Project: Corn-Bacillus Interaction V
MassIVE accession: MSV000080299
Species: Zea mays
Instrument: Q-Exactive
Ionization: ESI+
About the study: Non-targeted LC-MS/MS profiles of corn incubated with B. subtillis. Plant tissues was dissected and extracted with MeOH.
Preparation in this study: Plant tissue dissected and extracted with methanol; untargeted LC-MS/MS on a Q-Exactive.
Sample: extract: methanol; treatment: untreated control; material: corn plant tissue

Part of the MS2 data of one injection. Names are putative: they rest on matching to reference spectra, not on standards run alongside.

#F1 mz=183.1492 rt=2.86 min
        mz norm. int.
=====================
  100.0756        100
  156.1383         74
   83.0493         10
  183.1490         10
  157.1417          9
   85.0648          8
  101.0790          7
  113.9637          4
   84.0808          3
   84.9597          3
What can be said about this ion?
Ion C10H19N2O+, likely [M+H]+ of C10H18N2O; structure open.

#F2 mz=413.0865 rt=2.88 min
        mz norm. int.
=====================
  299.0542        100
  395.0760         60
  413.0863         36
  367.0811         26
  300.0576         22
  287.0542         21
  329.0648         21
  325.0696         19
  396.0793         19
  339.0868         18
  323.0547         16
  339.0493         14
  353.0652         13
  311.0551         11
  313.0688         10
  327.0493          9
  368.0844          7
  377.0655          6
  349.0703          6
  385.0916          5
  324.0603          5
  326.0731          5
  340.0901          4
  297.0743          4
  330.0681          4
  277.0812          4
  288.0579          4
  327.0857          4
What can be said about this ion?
Ion formula C21H17O9+; adduct and structure open.

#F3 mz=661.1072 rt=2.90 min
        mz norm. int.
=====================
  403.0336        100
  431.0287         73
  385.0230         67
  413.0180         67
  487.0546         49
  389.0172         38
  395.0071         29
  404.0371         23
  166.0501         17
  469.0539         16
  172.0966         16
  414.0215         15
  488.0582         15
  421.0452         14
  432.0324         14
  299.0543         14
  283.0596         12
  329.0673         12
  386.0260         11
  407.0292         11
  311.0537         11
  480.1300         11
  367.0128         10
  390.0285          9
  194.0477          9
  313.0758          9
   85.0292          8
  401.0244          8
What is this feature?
Unknown.

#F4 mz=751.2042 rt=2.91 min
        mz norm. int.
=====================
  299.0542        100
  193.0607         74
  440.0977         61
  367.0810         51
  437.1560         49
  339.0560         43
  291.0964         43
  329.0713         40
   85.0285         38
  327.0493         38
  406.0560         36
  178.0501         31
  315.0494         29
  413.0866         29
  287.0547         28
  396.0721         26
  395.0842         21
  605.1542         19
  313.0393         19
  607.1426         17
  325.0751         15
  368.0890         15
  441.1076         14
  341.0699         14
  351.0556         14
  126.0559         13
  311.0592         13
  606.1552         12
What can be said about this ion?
No confident match or formula.

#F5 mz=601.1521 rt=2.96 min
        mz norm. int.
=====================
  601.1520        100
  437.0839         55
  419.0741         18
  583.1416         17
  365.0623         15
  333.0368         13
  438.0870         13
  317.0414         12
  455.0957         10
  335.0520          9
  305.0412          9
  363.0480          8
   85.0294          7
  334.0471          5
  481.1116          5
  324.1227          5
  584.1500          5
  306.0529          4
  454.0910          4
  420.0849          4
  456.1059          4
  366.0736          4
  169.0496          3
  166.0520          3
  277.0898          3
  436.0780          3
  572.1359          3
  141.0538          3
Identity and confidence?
C27H30O14, [M+Na]+: isovitexin 2''-O-rhamnoside or an isomer (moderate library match). CC1OC(OC2C(c3c(O)cc4oc(-c5ccc(O)cc5)cc(=O)c4c3O)OC(CO)C(O)C2O)C(O)C(O)C1O. Compound class: Flavonoids.
